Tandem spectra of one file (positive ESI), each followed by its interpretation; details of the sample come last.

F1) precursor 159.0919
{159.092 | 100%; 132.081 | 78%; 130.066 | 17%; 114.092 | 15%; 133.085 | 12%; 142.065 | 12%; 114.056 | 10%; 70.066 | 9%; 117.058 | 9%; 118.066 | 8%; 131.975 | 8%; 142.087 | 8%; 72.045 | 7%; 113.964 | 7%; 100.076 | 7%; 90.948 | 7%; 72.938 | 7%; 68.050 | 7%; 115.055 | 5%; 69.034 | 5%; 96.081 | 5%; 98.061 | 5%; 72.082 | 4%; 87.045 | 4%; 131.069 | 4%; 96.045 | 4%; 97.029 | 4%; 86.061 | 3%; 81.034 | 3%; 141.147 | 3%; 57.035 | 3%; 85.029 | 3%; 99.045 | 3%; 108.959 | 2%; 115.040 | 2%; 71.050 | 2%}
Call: Likely formula C10H10N2 ([M+H]+, ion C10H11N2+). (p = 0.96). It comes off at 2.5 min.
Chance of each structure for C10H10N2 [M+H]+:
1,5-Naphthalenediamine, Nc1cccc2c(N)cccc12: 0.34
not listed: 0.66
Annotated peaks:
68.050 C4H6N+
70.066 C4H8N+
115.055 C9H7+
117.058 C8H7N+•
118.066 C8H8N+
130.066 C9H8N+
132.081 C9H10N+
142.065 C10H8N+
159.092 precursor

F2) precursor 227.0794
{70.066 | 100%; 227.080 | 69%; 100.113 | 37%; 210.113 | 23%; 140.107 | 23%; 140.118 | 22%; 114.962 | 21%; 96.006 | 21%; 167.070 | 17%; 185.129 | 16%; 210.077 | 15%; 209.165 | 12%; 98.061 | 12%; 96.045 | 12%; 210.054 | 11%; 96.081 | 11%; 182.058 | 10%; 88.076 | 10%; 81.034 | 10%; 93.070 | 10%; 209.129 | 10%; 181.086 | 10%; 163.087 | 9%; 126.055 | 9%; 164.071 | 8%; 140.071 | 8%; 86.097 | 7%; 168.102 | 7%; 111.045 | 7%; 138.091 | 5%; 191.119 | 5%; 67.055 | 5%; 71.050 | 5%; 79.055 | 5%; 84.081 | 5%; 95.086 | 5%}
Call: The ion is C11H12N2NaO2+. This ion alone may not settle the call. (p = 0.97). It comes off at 2.5 min.
Annotated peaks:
67.055 C5H7+
70.066 C4H8N+
71.050 C4H7O+
79.055 C6H7+
81.034 C5H5O+
84.081 C5H10N+
93.070 C7H9+
95.086 C7H11+
96.006 C2H3NNaO2+
96.045 C5H6NO+
96.081 C6H10N+
98.061 C5H8NO+
111.045 C6H7O2+
126.055 C6H8NO2+
140.071 C7H10NO2+
163.087 C9H11N2O+
164.071 C9H10NO2+
167.070 C10H10NNa+•
182.058 C10H9NNaO+
210.054 C11H9NNaO2+
210.077 C11H11N2NaO+•
227.080 precursor

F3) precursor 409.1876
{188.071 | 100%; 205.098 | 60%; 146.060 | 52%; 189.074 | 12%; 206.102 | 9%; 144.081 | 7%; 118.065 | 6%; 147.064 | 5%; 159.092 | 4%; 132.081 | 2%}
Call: The ion is C22H25N4O4+. Likely class: Indoles and derivatives. (p = 0.99). It comes off at 2.5 min.
Annotated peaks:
118.065 C8H8N+
144.081 C10H10N+
146.060 C9H8NO+
159.092 C10H11N2+
188.071 C11H10NO2+
205.098 C11H13N2O2+

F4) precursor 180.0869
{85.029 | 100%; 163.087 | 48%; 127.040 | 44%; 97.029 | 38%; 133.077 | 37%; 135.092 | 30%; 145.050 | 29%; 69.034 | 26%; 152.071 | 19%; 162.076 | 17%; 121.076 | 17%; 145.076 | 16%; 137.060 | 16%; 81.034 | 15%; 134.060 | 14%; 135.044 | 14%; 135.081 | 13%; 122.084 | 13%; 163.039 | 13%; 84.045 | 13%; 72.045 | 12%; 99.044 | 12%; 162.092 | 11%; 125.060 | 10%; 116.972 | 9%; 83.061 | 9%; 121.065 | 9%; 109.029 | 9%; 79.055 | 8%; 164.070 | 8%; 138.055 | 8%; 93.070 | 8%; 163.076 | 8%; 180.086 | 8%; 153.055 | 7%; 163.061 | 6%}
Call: The ion is C6H14NO5+. (p = 0.99). It comes off at 2.6 min.
Chance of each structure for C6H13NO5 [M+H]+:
2-amino-3,4,5,6-tetrahydroxyhexanal, NC(C=O)C(O)C(O)C(O)CO: 0.10
Kanosamine, NC(C(O)C=O)C(O)C(O)CO: 0.08
2-amino-6-(hydroxymethyl)oxane-3,4,5-triol, NC1OC(CO)C(O)C(O)C1O: 0.06
not listed: 0.76
Annotated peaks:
69.034 C4H5O+
72.045 C3H6NO+
81.034 C5H5O+
84.045 C4H6NO+
85.029 C4H5O2+
97.029 C5H5O2+
99.044 C5H7O2+
109.029 C6H5O2+
127.040 C6H7O3+
145.050 C6H9O4+
162.076 C6H12NO4+
163.061 C6H11O5+
180.086 precursor

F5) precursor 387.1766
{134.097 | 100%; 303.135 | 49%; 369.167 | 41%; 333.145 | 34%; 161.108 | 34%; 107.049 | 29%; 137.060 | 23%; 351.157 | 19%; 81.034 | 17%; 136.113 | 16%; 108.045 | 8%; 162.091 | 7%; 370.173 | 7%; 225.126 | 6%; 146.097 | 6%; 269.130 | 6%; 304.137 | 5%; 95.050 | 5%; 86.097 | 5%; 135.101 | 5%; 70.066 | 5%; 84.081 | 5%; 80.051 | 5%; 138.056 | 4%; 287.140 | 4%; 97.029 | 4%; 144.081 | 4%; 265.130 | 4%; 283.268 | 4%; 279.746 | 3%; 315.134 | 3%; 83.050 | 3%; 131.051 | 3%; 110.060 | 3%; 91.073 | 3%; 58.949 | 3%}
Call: Ion formula probably C17H27N2O8+. (p = 0.61). It comes off at 2.6 min.
Annotated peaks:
70.066 C4H8N+
80.051 C5H6N+
81.034 C5H5O+
84.081 C5H10N+
86.097 C5H12N+
95.050 C6H7O+
107.049 C7H7O+
108.045 C6H6NO+
134.097 C9H12N+
136.113 C9H14N+
137.060 C8H9O2+
138.056 C7H8NO2+
146.097 C10H12N+
161.108 C10H13N2+
162.091 C10H12NO+
269.130 C16H17N2O2+
287.140 C16H19N2O3+
303.135 C16H19N2O4+
351.157 C17H23N2O6+
369.167 C17H25N2O7+

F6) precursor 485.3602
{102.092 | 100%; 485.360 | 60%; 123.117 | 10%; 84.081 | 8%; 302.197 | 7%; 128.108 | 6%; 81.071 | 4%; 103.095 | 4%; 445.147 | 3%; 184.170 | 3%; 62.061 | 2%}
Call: Likely formula C26H48N2O6 ([M+H]+, ion C26H49N2O6+). Likely class: Piperidines. (p = 0.98). It comes off at 2.7 min.
Chance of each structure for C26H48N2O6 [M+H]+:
CC1(C)CC(OC(=O)CCC(=O)OC2CC(C)(C)N(CCO)C(C)(C)C2)CC(C)(C)N1CCO: 0.56
CCON1C(C)(C)CC(OC(=O)CCC(=O)OC2CC(C)(C)N(OCC)C(C)(C)C2)CC1(C)C: 0.04
not listed: 0.40
Annotated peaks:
81.071 C6H9+
84.081 C5H10N+
102.092 C5H12NO+
123.117 C9H15+
128.108 C7H14NO+
302.197 C15H28NO5+
485.360 precursor

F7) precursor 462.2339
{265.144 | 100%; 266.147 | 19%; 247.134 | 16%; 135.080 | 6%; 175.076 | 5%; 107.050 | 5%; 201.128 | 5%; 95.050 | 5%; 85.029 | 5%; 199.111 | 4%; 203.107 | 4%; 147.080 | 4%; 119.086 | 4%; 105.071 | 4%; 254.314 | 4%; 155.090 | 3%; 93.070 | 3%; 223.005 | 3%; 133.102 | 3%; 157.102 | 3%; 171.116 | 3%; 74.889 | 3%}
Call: Likely formula C21H32O10 ([M+NH4]+, ion C21H36NO10+). Likely class: Prenol lipids. (p = 0.94). It comes off at 2.7 min.
Chance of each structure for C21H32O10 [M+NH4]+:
dihydrophaseic acid 4-O-glucoside, CC(C=CC1(O)C2(C)COC1(C)CC(OC1OC(CO)C(O)C(O)C1O)C2)=CC(=O)O: 0.13
CC1C2(OC3OC(CO)C(O)C(O)C3O)CC34CC(=O)OC3(CC(O)C4C)C1(C)CO2: 0.05
not listed: 0.82
Annotated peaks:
85.029 C4H5O2+
95.050 C6H7O+
107.050 C7H7O+
119.086 C9H11+
135.080 C9H11O+
175.076 C11H11O2+
201.128 C14H17O+
203.107 C13H15O2+
247.134 C15H19O3+
265.144 C15H21O4+

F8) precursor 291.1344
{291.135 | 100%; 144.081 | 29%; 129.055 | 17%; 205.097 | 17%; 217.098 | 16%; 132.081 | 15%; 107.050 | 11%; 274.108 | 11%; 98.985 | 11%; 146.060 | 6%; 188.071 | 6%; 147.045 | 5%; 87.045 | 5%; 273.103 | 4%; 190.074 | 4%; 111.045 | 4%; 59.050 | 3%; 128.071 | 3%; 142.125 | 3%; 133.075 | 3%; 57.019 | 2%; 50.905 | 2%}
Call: Likely formula C15H18N2O4 ([M+H]+, ion C15H19N2O4+). (p = 0.98). It comes off at 2.7 min.
Chance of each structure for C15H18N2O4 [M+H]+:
O=C(O)CCCNC(Cc1c[nH]c2ccccc12)C(=O)O: 0.20
O=C(CCCO)NC(Cc1c[nH]c2ccccc12)C(=O)O (in silico): 0.03
not listed: 0.77
Annotated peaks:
59.050 C3H7O+
87.045 C4H7O2+
107.050 C7H7O+
111.045 C6H7O2+
128.071 C6H10NO2+
129.055 C6H9O3+
132.081 C9H10N+
144.081 C10H10N+
146.060 C9H8NO+
147.045 C9H7O2+
188.071 C11H10NO2+
205.097 C11H13N2O2+
217.098 C12H13N2O2+
291.135 precursor

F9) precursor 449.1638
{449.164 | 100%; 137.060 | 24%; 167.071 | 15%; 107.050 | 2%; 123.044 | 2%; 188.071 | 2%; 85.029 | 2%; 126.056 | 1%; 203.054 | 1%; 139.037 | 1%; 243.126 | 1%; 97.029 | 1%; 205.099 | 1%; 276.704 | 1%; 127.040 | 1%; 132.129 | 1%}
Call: Likely formula C17H30O12 ([M+Na]+, ion C17H30NaO12+). This ion alone may not settle the call. (p = 0.91). It comes off at 2.7 min.
Annotated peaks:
85.029 C4H5O2+
97.029 C5H5O2+
107.050 C7H7O+
123.044 C7H7O2+
127.040 C6H7O3+
137.060 C8H9O2+
139.037 C5H8NaO3+
167.071 C9H11O3+
203.054 C6H12NaO6+
449.164 precursor

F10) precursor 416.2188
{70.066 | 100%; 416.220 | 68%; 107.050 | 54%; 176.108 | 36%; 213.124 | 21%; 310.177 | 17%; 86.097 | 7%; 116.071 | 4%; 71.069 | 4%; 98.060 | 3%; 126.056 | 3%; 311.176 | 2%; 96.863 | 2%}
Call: Likely formula C22H29N3O5 ([M+H]+, ion C22H30N3O5+). Likely class: Carboxylic acids and derivatives. (p = 0.97). It comes off at 2.8 min.
Chance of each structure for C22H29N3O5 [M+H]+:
O=C(O)C1CCCN1C(=O)C1CCCN1C(=O)C1CCCN1Cc1ccccc1O (in silico): 0.09
O=C(O)C1CCCN1C(=O)C1CCCN1C(=O)C1CCCN1Cc1ccc(O)cc1 (in silico): 0.03
not listed: 0.88
Annotated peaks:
70.066 C4H8N+
86.097 C5H12N+
107.050 C7H7O+
116.071 C5H10NO2+
176.108 C11H14NO+
213.124 C10H17N2O3+
310.177 C15H24N3O4+
416.220 precursor

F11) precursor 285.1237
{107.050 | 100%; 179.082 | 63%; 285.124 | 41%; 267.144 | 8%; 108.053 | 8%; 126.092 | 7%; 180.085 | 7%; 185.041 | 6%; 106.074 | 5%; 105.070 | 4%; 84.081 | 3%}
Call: The ion is C16H17N2O3+. (p = 0.99). It comes off at 2.8 min.
Annotated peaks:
105.070 C8H9+
107.050 C7H7O+
126.092 C7H12NO+
179.082 C9H11N2O2+
285.124 precursor

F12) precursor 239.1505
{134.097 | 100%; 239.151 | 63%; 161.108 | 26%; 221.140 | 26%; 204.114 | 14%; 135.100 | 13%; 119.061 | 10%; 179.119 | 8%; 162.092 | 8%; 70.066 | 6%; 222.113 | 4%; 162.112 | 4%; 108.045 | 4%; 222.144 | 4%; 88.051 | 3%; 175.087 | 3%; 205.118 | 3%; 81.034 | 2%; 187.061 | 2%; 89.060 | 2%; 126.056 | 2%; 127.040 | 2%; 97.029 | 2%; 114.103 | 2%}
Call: The ion is C11H19N4O2+. (p = 0.93). It comes off at 2.8 min.
Annotated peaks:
70.066 C4H8N+
119.061 C7H7N2+
134.097 C9H12N+
161.108 C10H13N2+
162.092 C10H12NO+
179.119 C10H15N2O+
204.114 C11H14N3O+
239.151 precursor

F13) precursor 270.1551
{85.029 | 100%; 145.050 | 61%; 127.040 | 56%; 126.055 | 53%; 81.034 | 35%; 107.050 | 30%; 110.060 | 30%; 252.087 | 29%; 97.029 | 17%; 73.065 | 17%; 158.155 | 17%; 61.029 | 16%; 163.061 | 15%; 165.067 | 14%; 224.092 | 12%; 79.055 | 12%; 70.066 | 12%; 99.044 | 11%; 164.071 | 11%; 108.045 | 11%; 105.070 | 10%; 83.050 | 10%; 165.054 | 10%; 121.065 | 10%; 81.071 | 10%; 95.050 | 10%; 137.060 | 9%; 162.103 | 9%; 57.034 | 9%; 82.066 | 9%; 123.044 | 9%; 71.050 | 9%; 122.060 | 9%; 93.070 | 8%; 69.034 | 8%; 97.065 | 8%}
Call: The ion is C10H24NO7+. (p = 0.94). It comes off at 2.8 min.
Annotated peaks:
57.034 C3H5O+
61.029 C2H5O2+
69.034 C4H5O+
71.050 C4H7O+
73.065 C4H9O+
79.055 C6H7+
81.034 C5H5O+
81.071 C6H9+
83.050 C5H7O+
85.029 C4H5O2+
93.070 C7H9+
95.050 C6H7O+
97.029 C5H5O2+
97.065 C6H9O+
99.044 C5H7O2+
105.070 C8H9+
107.050 C7H7O+
121.065 C8H9O+
123.044 C7H7O2+
127.040 C6H7O3+
137.060 C8H9O2+
145.050 C6H9O4+
158.155 C9H20NO+

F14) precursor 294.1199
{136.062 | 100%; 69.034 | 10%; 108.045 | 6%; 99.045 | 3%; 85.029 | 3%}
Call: Likely formula C12H15N5O4 ([M+H]+, ion C12H16N5O4+). (p = 0.96). It comes off at 2.9 min.
Chance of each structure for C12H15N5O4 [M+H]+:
COC(=O)C1CC(n2cnc3c(N)ncnc32)OC1CO: 0.23
CC(=O)OC1CC(n2cnc3c(N)ncnc32)OC1CO: 0.03
not listed: 0.74
Annotated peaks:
69.034 C4H5O+
108.045 C6H6NO+
136.062 C5H6N5+

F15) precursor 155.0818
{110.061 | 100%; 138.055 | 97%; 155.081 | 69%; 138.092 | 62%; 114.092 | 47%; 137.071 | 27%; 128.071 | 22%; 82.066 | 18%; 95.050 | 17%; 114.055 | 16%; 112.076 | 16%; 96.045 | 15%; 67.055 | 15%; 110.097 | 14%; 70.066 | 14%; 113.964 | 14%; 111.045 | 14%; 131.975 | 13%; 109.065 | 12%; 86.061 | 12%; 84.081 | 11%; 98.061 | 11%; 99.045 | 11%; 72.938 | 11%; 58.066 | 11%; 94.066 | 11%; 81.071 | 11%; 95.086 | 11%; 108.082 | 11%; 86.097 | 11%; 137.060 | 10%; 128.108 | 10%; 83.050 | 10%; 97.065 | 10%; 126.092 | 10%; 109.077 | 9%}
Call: The ion is C7H11N2O2+. (p = 0.99). It comes off at 2.9 min.
Annotated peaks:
58.066 C3H8N+
67.055 C5H7+
70.066 C4H8N+
81.071 C6H9+
82.066 C5H8N+
83.050 C5H7O+
84.081 C5H10N+
86.061 C4H8NO+
94.066 C6H8N+
95.050 C6H7O+
96.045 C5H6NO+
97.065 C6H9O+
98.061 C5H8NO+
99.045 C5H7O2+
109.077 C6H9N2+
110.061 C6H8NO+
111.045 C6H7O2+
112.076 C6H10NO+
114.055 C5H8NO2+
128.071 C6H10NO2+
137.071 C7H9N2O+
138.055 C7H8NO2+
155.081 precursor

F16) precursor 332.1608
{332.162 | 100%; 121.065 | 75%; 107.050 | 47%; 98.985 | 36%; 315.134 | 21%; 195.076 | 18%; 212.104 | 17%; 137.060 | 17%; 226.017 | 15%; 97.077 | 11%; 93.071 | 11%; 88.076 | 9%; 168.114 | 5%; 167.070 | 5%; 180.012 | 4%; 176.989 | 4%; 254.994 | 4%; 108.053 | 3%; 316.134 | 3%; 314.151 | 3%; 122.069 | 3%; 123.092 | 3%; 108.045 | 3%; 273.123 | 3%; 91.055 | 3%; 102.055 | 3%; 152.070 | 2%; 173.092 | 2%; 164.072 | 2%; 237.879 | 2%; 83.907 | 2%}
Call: The ion is C17H22N3O4+. (p = 0.95). It comes off at 2.9 min.
Annotated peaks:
88.076 C4H10NO+
93.071 C7H9+
97.077 C5H9N2+
107.050 C7H7O+
121.065 C8H9O+
137.060 C8H9O2+
168.114 C8H14N3O+
195.076 C9H11N2O3+
212.104 C9H14N3O3+
314.151 C17H20N3O3+
332.162 precursor

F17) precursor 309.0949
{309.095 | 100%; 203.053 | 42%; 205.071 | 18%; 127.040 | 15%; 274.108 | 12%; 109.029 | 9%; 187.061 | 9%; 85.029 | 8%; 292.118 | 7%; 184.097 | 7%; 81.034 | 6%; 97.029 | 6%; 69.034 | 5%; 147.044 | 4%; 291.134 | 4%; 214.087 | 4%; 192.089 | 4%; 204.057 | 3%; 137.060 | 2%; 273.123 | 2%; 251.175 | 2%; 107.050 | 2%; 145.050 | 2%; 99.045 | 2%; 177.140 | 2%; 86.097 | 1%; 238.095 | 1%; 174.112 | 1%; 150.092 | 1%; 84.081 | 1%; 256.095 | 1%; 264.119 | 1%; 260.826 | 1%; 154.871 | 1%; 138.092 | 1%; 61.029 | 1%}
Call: Likely formula C13H18O7 ([M+Na]+, ion C13H18NaO7+). (p = 0.95). It comes off at 2.9 min.
Annotated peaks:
69.034 C4H5O+
81.034 C5H5O+
85.029 C4H5O2+
97.029 C5H5O2+
99.045 C5H7O2+
107.050 C7H7O+
109.029 C6H5O2+
127.040 C6H7O3+
137.060 C8H9O2+
145.050 C6H9O4+
147.044 C9H7O2+
187.061 C8H11O5+
203.053 C6H12NaO6+
205.071 C8H13O6+
309.095 precursor

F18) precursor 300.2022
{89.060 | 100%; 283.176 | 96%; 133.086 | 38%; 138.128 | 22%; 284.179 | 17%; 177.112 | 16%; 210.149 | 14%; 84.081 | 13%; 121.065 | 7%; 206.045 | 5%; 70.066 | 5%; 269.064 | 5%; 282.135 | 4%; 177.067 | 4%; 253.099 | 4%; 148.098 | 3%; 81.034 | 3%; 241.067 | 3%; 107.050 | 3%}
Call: The ion is C12H30NO7+. Likely class: Organooxygen compounds. (p = 1.00). It comes off at 3.1 min.
Annotated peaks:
89.060 C4H9O2+
121.065 C8H9O+
133.086 C6H13O3+
210.149 C12H20NO2+
283.176 C12H27O7+

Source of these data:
Sample origin: Cyrtopodium glutiniferum
Acquired on: Q Exactive Plus
Preparation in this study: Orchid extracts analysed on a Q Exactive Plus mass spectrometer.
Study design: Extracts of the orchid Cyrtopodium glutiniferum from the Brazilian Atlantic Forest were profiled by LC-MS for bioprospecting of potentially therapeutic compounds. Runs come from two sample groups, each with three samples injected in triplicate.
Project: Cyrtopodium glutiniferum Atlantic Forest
